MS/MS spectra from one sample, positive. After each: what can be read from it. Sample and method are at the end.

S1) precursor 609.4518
MZ=55.0551 | abundance=12 | annotation=C4H7+; MZ=67.0551 | abundance=21 | annotation=C5H7+; MZ=69.0707 | abundance=10 | annotation=C5H9+; MZ=79.0550 | abundance=13 | annotation=C6H7+; MZ=81.0706 | abundance=21 | annotation=C6H9+; MZ=91.0549 | abundance=11 | annotation=C7H7+; MZ=93.0705 | abundance=14 | annotation=C7H9+; MZ=95.0861 | abundance=19 | annotation=C7H11+; MZ=105.0704 | abundance=14 | annotation=C8H9+; MZ=107.0861 | abundance=10 | annotation=C8H11+;
MZ=119.0859 | abundance=13 | annotation=C9H11+; MZ=131.0857 | abundance=12 | annotation=C10H11+; MZ=143.0856 | abundance=13 | annotation=C11H11+; MZ=145.1013 | abundance=12 | annotation=C11H13+; MZ=155.0858 | abundance=10 | annotation=C12H11+; MZ=157.1014 | abundance=12 | annotation=C12H13+; MZ=169.1014 | abundance=13 | annotation=C13H13+; MZ=171.1170 | abundance=11 | annotation=C13H15+; MZ=183.1172 | abundance=12 | annotation=C14H15+; MZ=517.4047 | abundance=12 | annotation=C36H53O2+ (loss of C3H8O3);
MZ=591.4412 | abundance=13 | annotation=C39H59O4+ (loss of H2O); MZ=609.4516 | abundance=100 | annotation=C39H61O5+ (precursor)
Assignment: Ion formula C39H61O5+; adduct and structure open. Estimated probability 0.95. Collision energy 27.5.

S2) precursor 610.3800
MZ=55.0551 | abundance=20 | annotation=C4H7+; MZ=59.0502 | abundance=16 | annotation=C3H7O+; MZ=67.0550 | abundance=25 | annotation=C5H7+; MZ=69.0707 | abundance=62 | annotation=C5H9+; MZ=81.0706 | abundance=83 | annotation=C6H9+; MZ=83.0862 | abundance=35 | annotation=C6H11+; MZ=93.0706 | abundance=31 | annotation=C7H9+; MZ=95.0861 | abundance=100 | annotation=C7H11+; MZ=107.0859 | abundance=32 | annotation=C8H11+; MZ=109.1016 | abundance=50 | annotation=C8H13+;
MZ=111.1173 | abundance=21 | annotation=C8H15+; MZ=119.0858 | abundance=16 | annotation=C9H11+; MZ=121.1015 | abundance=27 | annotation=C9H13+; MZ=123.1171 | abundance=47 | annotation=C9H15+; MZ=135.1171 | abundance=28 | annotation=C10H15+; MZ=137.1328 | abundance=36 | annotation=C10H17+; MZ=149.1326 | abundance=30 | annotation=C11H17+; MZ=261.2579 | abundance=29 | annotation=C19H33+; MZ=273.2574 | abundance=33; MZ=279.2685 | abundance=57 | annotation=C19H35O+;
MZ=291.2683 | abundance=85 | annotation=C20H35O+; MZ=309.2787 | abundance=65 | annotation=C20H37O2+
Assignment: Likely formula C29H52O12 ([M+NH4]+, ion C29H56NO12+). Estimated probability 0.94. Collision energy 27.5.

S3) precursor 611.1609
MZ=57.0344 | abundance=3; MZ=69.0343 | abundance=10 | annotation=C4H5O+; MZ=85.0291 | abundance=7 | annotation=C4H5O2+; MZ=87.0447 | abundance=5 | annotation=C4H7O2+; MZ=97.0289 | abundance=7 | annotation=C5H5O2+; MZ=115.0394 | abundance=6 | annotation=C5H7O3+; MZ=133.0497 | abundance=6 | annotation=C5H9O4+; MZ=137.0233 | abundance=5 | annotation=C7H5O3+; MZ=243.0652 | abundance=3; MZ=317.0656 | abundance=100 | annotation=C16H13O7+;
MZ=329.0656 | abundance=10 | annotation=C17H13O7+; MZ=359.0762 | abundance=16 | annotation=C18H15O8+; MZ=383.0760 | abundance=5 | annotation=C20H15O8+; MZ=479.1185 | abundance=6 | annotation=C22H23O12+ (loss of C5H8O4)
Assignment: Ion formula C27H31O16+; adduct and structure open. Estimated probability 1.00. Collision energy 27.5.

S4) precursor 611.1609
MZ=69.0343 | abundance=6 | annotation=C4H5O+; MZ=85.0291 | abundance=5 | annotation=C4H5O2+; MZ=87.0447 | abundance=4; MZ=97.0290 | abundance=5 | annotation=C5H5O2+; MZ=115.0394 | abundance=4 | annotation=C5H7O3+; MZ=133.0498 | abundance=4 | annotation=C5H9O4+; MZ=243.0655 | abundance=3; MZ=317.0656 | abundance=100 | annotation=C16H13O7+
Assignment: Ion formula C27H31O16+; adduct and structure open. Estimated probability 1.00. Collision energy 27.5.

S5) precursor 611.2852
MZ=67.0551 | abundance=27 | annotation=C5H7+; MZ=79.0550 | abundance=30 | annotation=C6H7+; MZ=81.0342 | abundance=100 | annotation=C5H5O+; MZ=81.0706 | abundance=23 | annotation=C6H9+; MZ=91.0548 | abundance=52 | annotation=C7H7+; MZ=93.0705 | abundance=32 | annotation=C7H9+; MZ=95.0498 | abundance=17 | annotation=C6H7O+; MZ=95.0860 | abundance=18 | annotation=C7H11+; MZ=105.0705 | abundance=20 | annotation=C8H9+; MZ=119.0859 | abundance=29 | annotation=C9H11+;
MZ=137.0962 | abundance=15 | annotation=C9H13O+; MZ=147.0805 | abundance=14 | annotation=C10H11O+; MZ=163.0391 | abundance=51 | annotation=C9H7O3+; MZ=165.0913 | abundance=15 | annotation=C10H13O2+; MZ=173.0237 | abundance=21; MZ=187.0393 | abundance=15 | annotation=C11H7O3+; MZ=193.1225 | abundance=18 | annotation=C12H17O2+; MZ=327.1231 | abundance=16 | annotation=C19H19O5+; MZ=355.1543 | abundance=14 | annotation=C21H23O5+; MZ=537.2485 | abundance=35 | annotation=C31H37O8+ (loss of C3H6O2);
MZ=593.2752 | abundance=62 | annotation=C34H41O9+ (loss of H2O); MZ=611.2864 | abundance=54 | annotation=C34H43O10+ (precursor)
Assignment: Ion formula C34H43O10+; adduct and structure open. Estimated probability 0.94. Collision energy 27.5.

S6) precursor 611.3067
MZ=67.0551 | abundance=31 | annotation=C5H7+; MZ=79.0549 | abundance=23 | annotation=C6H7+; MZ=81.0342 | abundance=100 | annotation=C5H5O+; MZ=81.0706 | abundance=21 | annotation=C6H9+; MZ=85.0291 | abundance=18 | annotation=C4H5O2+; MZ=91.0549 | abundance=61 | annotation=C7H7+; MZ=93.0704 | abundance=31 | annotation=C7H9+; MZ=95.0497 | abundance=19 | annotation=C6H7O+; MZ=95.0861 | abundance=23 | annotation=C7H11+; MZ=105.0703 | abundance=19 | annotation=C8H9+;
MZ=109.0288 | abundance=15 | annotation=C6H5O2+; MZ=119.0859 | abundance=57 | annotation=C9H11+; MZ=137.0962 | abundance=27 | annotation=C9H13O+; MZ=165.0911 | abundance=24 | annotation=C10H13O2+; MZ=193.1223 | abundance=21 | annotation=C12H17O2+; MZ=211.1328 | abundance=21 | annotation=C12H19O3+; MZ=239.1273 | abundance=15; MZ=431.2427 | abundance=15 | annotation=C25H35O6+ (loss of C6H12O6); MZ=449.2531 | abundance=15 | annotation=C25H37O7+ (loss of C6H10O5); MZ=467.2637 | abundance=14 | annotation=C25H39O8+ (loss of C6H8O4);
MZ=593.2866 | abundance=25; MZ=611.3043 | abundance=48 | annotation=C31H47O12+ (precursor)
Assignment: Ion formula C31H47O12+; adduct and structure open. Estimated probability 0.97. Collision energy 27.5.

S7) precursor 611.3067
MZ=67.0551 | abundance=31 | annotation=C5H7+; MZ=79.0549 | abundance=23 | annotation=C6H7+; MZ=81.0342 | abundance=100 | annotation=C5H5O+; MZ=81.0706 | abundance=21 | annotation=C6H9+; MZ=85.0291 | abundance=18 | annotation=C4H5O2+; MZ=91.0549 | abundance=61 | annotation=C7H7+; MZ=93.0704 | abundance=31 | annotation=C7H9+; MZ=95.0497 | abundance=19 | annotation=C6H7O+; MZ=95.0861 | abundance=23 | annotation=C7H11+; MZ=105.0703 | abundance=19 | annotation=C8H9+;
MZ=109.0288 | abundance=15 | annotation=C6H5O2+; MZ=119.0859 | abundance=57 | annotation=C9H11+; MZ=137.0962 | abundance=27 | annotation=C9H13O+; MZ=165.0911 | abundance=24 | annotation=C10H13O2+; MZ=193.1223 | abundance=21 | annotation=C12H17O2+; MZ=211.1328 | abundance=21 | annotation=C12H19O3+; MZ=239.1273 | abundance=15; MZ=431.2427 | abundance=15 | annotation=C25H35O6+ (loss of C6H12O6); MZ=449.2531 | abundance=15 | annotation=C25H37O7+ (loss of C6H10O5); MZ=467.2637 | abundance=14 | annotation=C25H39O8+ (loss of C6H8O4);
MZ=593.2866 | abundance=25; MZ=611.3043 | abundance=48 | annotation=C31H47O12+ (precursor)
Assignment: Ion formula C31H47O12+; adduct and structure open. Estimated probability 0.97. Collision energy 27.5.

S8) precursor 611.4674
MZ=55.0551 | abundance=15 | annotation=C4H7+; MZ=67.0551 | abundance=41 | annotation=C5H7+; MZ=69.0707 | abundance=14 | annotation=C5H9+; MZ=79.0550 | abundance=28 | annotation=C6H7+; MZ=81.0706 | abundance=41 | annotation=C6H9+; MZ=91.0549 | abundance=29 | annotation=C7H7+; MZ=93.0705 | abundance=36 | annotation=C7H9+; MZ=95.0861 | abundance=33 | annotation=C7H11+; MZ=105.0704 | abundance=28 | annotation=C8H9+; MZ=107.0860 | abundance=20 | annotation=C8H11+;
MZ=109.1016 | abundance=14 | annotation=C8H13+; MZ=117.0702 | abundance=14 | annotation=C9H9+; MZ=119.0859 | abundance=24 | annotation=C9H11+; MZ=121.1015 | abundance=14 | annotation=C9H13+; MZ=131.0858 | abundance=20 | annotation=C10H11+; MZ=133.1014 | abundance=20 | annotation=C10H13+; MZ=145.1013 | abundance=18 | annotation=C11H13+; MZ=147.1169 | abundance=14 | annotation=C11H15+; MZ=159.1169 | abundance=17 | annotation=C12H15+; MZ=259.2058 | abundance=13 | annotation=C18H27O+;
MZ=335.2584 | abundance=15 | annotation=C21H35O3+; MZ=611.4672 | abundance=100 | annotation=C39H63O5+ (precursor)
Assignment: Ion formula C39H63O5+; adduct and structure open. Estimated probability 0.99. Collision energy 27.5.

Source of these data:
Study organism: Solanum nigrum
Instrument: Q Exactive
Study: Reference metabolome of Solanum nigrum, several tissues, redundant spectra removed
